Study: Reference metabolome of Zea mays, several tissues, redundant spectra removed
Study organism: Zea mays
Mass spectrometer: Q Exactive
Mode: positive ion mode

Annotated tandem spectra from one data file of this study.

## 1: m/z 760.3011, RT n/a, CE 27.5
81.033 / 149 [C5H5O+]
85.028 / 149 [C4H5O2+]
107.049 / 126 [C7H7O+]
117.070 / 222 [C9H9+]
145.065 / 643 [C10H9O+]
147.044 / 191 [C9H7O2+]
156.056 / 96
159.080 / 93 [C11H11O+]
167.070 / 532 [C9H11O3+]
173.059 / 926 [C11H9O2+]
187.075 / 104 [C12H11O2+]
190.062 / 559 [C11H10O3+•]
203.070 / 93 [C12H11O3+]
205.086 / 1000 [C12H13O3+]
217.086 / 599 [C13H13O3+]
235.096 / 261 [C13H15O4+]
265.107 / 464 [C14H17O5+]
401.158 / 190 [C22H25O7+]
Which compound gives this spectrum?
Composition C34H50NO18+; not identified further.

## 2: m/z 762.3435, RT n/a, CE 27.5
72.081 / 44 [C4H10N+]
91.054 / 82 [C7H7+]
119.049 / 261 [C8H7O+]
147.044 / 1000 [C9H7O2+]
204.102 / 185 [C12H14NO2+]
762.342 / 236 [C37H52N3O14+ (precursor)]
What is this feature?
Composition C37H52N3O14+; not identified further.

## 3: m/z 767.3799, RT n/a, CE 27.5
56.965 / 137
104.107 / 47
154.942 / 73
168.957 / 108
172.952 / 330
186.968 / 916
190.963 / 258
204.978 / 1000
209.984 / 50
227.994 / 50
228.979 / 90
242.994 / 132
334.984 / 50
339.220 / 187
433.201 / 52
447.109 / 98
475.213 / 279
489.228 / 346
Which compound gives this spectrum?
Unassigned.

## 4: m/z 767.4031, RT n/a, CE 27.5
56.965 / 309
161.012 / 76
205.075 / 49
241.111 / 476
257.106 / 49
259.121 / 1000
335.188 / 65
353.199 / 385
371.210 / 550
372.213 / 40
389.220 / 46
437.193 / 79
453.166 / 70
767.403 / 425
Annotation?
Not annotated.

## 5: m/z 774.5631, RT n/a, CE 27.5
60.081 / 111 [C3H10N+]
71.073 / 52
86.096 / 555 [C5H12N+]
98.984 / 45 [H4O4P+]
125.000 / 373 [C2H6O4P+]
184.073 / 1000 [C5H15NO4P+]
774.563 / 110 [C42H81NO9P+ (precursor)]
What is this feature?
Composition C42H81NO9P+; not identified further. Likely class: Glycerophospholipids.

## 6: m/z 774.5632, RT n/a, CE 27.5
60.056 / 48
60.081 / 123 [C3H10N+]
71.073 / 49
86.096 / 496 [C5H12N+]
91.057 / 44
98.984 / 51 [H4O4P+]
125.000 / 343 [C2H6O4P+]
184.073 / 1000 [C5H15NO4P+]
774.567 / 105 [C42H81NO9P+ (precursor)]
Which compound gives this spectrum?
Composition C42H81NO9P+; not identified further. Likely class: Glycerophospholipids.

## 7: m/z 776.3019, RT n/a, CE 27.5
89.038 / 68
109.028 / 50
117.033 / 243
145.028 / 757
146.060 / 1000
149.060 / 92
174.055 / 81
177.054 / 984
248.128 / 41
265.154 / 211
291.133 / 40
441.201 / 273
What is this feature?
No annotation.

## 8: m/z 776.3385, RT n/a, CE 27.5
72.081 / 71 [C4H10N+]
91.054 / 123 [C7H7+]
117.033 / 44 [C8H5O+]
119.049 / 280 [C8H7O+]
145.028 / 166 [C9H5O2+]
146.060 / 105 [C9H8NO+]
147.044 / 1000 [C9H7O2+]
148.047 / 46
162.055 / 101 [C9H8NO2+]
177.054 / 204 [C10H9O3+]
203.118 / 53 [C12H15N2O+]
204.102 / 196 [C12H14NO2+]
776.337 / 269 [C41H50N3O12+ (precursor)]
What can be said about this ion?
Composition C41H50N3O12+; not identified further.

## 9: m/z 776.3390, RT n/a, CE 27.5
72.081 / 132 [C4H10N+]
81.033 / 42 [C5H5O+]
91.054 / 93 [C7H7+]
119.049 / 279 [C8H7O+]
145.028 / 143 [C9H5O2+]
146.060 / 246 [C9H8NO+]
147.044 / 1000 [C9H7O2+]
162.055 / 172 [C9H8NO2+]
177.054 / 238 [C10H9O3+]
203.117 / 47 [C12H15N2O+]
204.102 / 287 [C12H14NO2+]
630.301 / 90 [C32H44N3O10+]
717.457 / 49
776.339 / 281 [C41H50N3O12+ (precursor)]
Identity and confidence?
Ion C41H50N3O12+, likely [M+H]+ of C41H49N3O12; structure open.

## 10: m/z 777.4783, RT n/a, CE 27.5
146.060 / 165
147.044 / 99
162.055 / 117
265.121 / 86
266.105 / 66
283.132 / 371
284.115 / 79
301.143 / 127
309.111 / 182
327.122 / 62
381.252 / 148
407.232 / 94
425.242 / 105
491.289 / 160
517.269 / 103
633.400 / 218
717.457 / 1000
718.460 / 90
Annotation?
No annotation.

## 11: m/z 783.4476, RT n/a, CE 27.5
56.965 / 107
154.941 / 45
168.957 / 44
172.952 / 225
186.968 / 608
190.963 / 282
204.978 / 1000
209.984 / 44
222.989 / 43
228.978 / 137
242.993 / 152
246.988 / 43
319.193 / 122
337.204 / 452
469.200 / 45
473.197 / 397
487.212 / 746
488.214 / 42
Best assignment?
Unassigned.

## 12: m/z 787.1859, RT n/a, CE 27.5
65.039 / 65 [C5H5+]
149.023 / 1000 [C8H5O3+]
193.049 / 792 [C10H9O4+]
237.075 / 196 [C12H13O5+]
341.064 / 40 [C18H13O7+]
385.092 / 92 [C20H17O8+]
577.132 / 72 [C30H25O12+]
621.154 / 40 [C39H25O8+]
769.167 / 42
What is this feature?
Ion C40H35O17+, likely [M+H]+ of C40H34O17; structure open.
Candidates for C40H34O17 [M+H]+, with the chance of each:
  21% O=C(O)c1ccc(C(=O)OCCOC(=O)c2ccc(C(=O)OCCOC(=O)c3ccc(C(=O)OCCOC(=O)c4ccc(C(=O)OCCO)cc4)cc3)cc2)cc1
  79% other

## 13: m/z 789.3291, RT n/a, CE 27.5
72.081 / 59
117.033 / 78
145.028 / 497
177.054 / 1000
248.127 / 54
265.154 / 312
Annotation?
Unknown.

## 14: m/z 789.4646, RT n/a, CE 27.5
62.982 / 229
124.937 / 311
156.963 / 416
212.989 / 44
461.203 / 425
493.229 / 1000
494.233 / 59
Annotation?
Unknown.

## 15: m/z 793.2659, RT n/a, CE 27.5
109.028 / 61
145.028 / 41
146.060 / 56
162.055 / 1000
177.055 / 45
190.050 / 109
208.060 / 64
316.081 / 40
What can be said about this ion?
No annotation.

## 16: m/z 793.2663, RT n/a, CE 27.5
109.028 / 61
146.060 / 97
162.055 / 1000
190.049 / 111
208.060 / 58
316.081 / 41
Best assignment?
No annotation.

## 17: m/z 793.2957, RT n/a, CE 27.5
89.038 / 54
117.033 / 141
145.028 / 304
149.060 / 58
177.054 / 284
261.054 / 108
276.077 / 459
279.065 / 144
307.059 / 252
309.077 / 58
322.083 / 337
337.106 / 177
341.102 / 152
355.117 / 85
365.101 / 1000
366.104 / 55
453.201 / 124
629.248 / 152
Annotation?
Unknown.

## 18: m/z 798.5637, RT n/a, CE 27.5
60.081 / 94 [C3H10N+]
71.073 / 41
86.096 / 473 [C5H12N+]
98.984 / 46 [H4O4P+]
125.000 / 362 [C2H6O4P+]
184.073 / 1000 [C5H15NO4P+]
780.553 / 88 [C44H79NO8P+ loss of H2O]
Which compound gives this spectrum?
Lipid PC 36:4;O (C44H80NO9P, [M+H]+); chains and positions are not fixed.

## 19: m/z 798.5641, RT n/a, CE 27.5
60.081 / 89 [C3H10N+]
71.073 / 41
86.096 / 485 [C5H12N+]
125.000 / 334 [C2H6O4P+]
184.073 / 1000 [C5H15NO4P+]
780.554 / 50 [C44H79NO8P+ loss of H2O]
What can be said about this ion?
Lipid PC 36:4;O (C44H80NO9P, [M+H]+); chains and positions are not fixed.

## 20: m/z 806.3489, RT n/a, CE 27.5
72.081 / 69 [C4H10N+]
91.054 / 145 [C7H7+]
119.049 / 357 [C8H7O+]
145.028 / 43 [C9H5O2+]
146.060 / 48 [C9H8NO+]
147.044 / 1000 [C9H7O2+]
162.055 / 46 [C9H8NO2+]
175.039 / 136 [C10H7O3+]
177.054 / 45 [C10H9O3+]
204.102 / 178 [C12H14NO2+]
207.065 / 171 [C11H11O4+]
806.347 / 226 [C42H52N3O13+ (precursor)]
Best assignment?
Composition C42H52N3O13+; not identified further.

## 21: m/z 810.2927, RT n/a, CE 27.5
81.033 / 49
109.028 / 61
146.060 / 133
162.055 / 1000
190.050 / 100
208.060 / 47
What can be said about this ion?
Unknown.

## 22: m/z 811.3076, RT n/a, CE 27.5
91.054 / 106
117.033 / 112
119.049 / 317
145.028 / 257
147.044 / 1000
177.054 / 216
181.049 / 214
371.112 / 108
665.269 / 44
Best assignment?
Unassigned.

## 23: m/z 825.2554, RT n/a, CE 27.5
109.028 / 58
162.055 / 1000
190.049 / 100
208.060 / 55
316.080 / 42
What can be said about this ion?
No annotation.

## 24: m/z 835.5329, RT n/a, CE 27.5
67.054 / 468 [C5H7+]
69.070 / 142 [C5H9+]
71.086 / 201 [C5H11+]
79.054 / 134 [C6H7+]
81.070 / 502 [C6H9+]
83.085 / 118 [C6H11+]
85.101 / 95 [C6H13+]
91.054 / 43 [C7H7+]
93.070 / 96 [C7H9+]
95.085 / 411 [C7H11+]
107.085 / 43 [C8H11+]
109.101 / 150 [C8H13+]
575.502 / 1000 [C37H67O4+]
576.507 / 161
Best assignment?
Lipid PI 34:2 (C43H79O13P, [M+H]+); chains and positions are not fixed.

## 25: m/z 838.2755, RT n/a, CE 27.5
81.033 / 47 [C5H5O+]
109.028 / 145 [C6H5O2+]
117.033 / 161 [C8H5O+]
127.039 / 112 [C6H7O3+]
145.028 / 555 [C9H5O2+]
149.059 / 66 [C9H9O2+]
177.054 / 1000 [C10H9O3+]
303.086 / 157 [C16H15O6+]
515.153 / 105 [C26H27O11+]
Which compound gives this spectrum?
[M+NH4]+ of C38H44O20: Smiglaside C (Not validated), COc1cc(C=CC(=O)OCC2OC(CO)(OC3OC(COC(C)=O)C(OC(C)=O)C(O)C3OC(C)=O)C(OC(=O)C=Cc3ccc(O)c(OC)c3)C2O)ccc1O, or an isomer much like it. Likely class: Carboxylic acids and derivatives.
Candidates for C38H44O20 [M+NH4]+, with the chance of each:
  35% Smiglaside C (Not validated), COc1cc(C=CC(=O)OCC2OC(CO)(OC3OC(COC(C)=O)C(OC(C)=O)C(O)C3OC(C)=O)C(OC(=O)C=Cc3ccc(O)c(OC)c3)C2O)ccc1O
  3% COc1cc(C=CC(=O)OCC2OC(COC(C)=O)(OC3OC(COC(C)=O)C(O)C(O)C3O)C(OC(=O)C=Cc3ccc(O)c(OC)c3)C2OC(C)=O)ccc1O
  62% other

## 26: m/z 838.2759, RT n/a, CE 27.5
81.033 / 65 [C5H5O+]
89.038 / 55 [C7H5+]
109.028 / 115 [C6H5O2+]
117.033 / 188 [C8H5O+]
127.039 / 65 [C6H7O3+]
145.028 / 658 [C9H5O2+]
149.060 / 77 [C9H9O2+]
169.049 / 103 [C8H9O4+]
177.054 / 1000 [C10H9O3+]
303.086 / 71 [C16H15O6+]
345.097 / 89 [C18H17O7+]
557.164 / 50 [C28H29O12+]
Identity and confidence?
[M+NH4]+ of C38H44O20: Smiglaside C (Not validated), COc1cc(C=CC(=O)OCC2OC(CO)(OC3OC(COC(C)=O)C(OC(C)=O)C(O)C3OC(C)=O)C(OC(=O)C=Cc3ccc(O)c(OC)c3)C2O)ccc1O, or an isomer much like it. Likely class: Carboxylic acids and derivatives.
Candidates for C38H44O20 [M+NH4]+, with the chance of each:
  34% Smiglaside C (Not validated), COc1cc(C=CC(=O)OCC2OC(CO)(OC3OC(COC(C)=O)C(OC(C)=O)C(O)C3OC(C)=O)C(OC(=O)C=Cc3ccc(O)c(OC)c3)C2O)ccc1O
  3% COc1cc(C=CC(=O)OCC2OC(COC(C)=O)(OC3OC(COC(C)=O)C(O)C(O)C3O)C(OC(=O)C=Cc3ccc(O)c(OC)c3)C2OC(C)=O)ccc1O
  63% other

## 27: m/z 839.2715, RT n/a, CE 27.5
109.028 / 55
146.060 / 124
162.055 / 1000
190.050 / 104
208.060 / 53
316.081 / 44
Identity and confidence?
Not annotated.

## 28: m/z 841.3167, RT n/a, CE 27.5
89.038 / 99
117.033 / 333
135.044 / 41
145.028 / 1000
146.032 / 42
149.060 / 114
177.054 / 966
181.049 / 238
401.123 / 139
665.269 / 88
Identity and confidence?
No annotation.

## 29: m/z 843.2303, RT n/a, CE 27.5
81.033 / 13 [C5H5O+]
89.038 / 6 [C7H5+]
109.028 / 26 [C6H5O2+]
117.033 / 41 [C8H5O+]
119.049 / 11 [C8H7O+]
127.039 / 20 [C6H7O3+]
145.028 / 106 [C9H5O2+]
146.032 / 13
146.060 / 7
147.044 / 16 [C9H7O2+]
149.060 / 14 [C9H9O2+]
177.054 / 116 [C10H9O3+]
178.059 / 19
329.084 / 30 [C12H18NaO9+]
343.078 / 98 [C16H16NaO7+]
537.136 / 61 [C26H26NaO11+]
555.146 / 11 [C26H28NaO12+]
843.229 / 1000 [C38H44NaO20+ (precursor)]
Identity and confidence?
Ion C38H44NaO20+, likely [M+Na]+ of C38H44O20; structure open. Likely class: Carboxylic acids and derivatives.
Candidates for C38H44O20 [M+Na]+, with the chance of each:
  24% Smiglaside C (Not validated), COc1cc(C=CC(=O)OCC2OC(CO)(OC3OC(COC(C)=O)C(OC(C)=O)C(O)C3OC(C)=O)C(OC(=O)C=Cc3ccc(O)c(OC)c3)C2O)ccc1O
  76% other
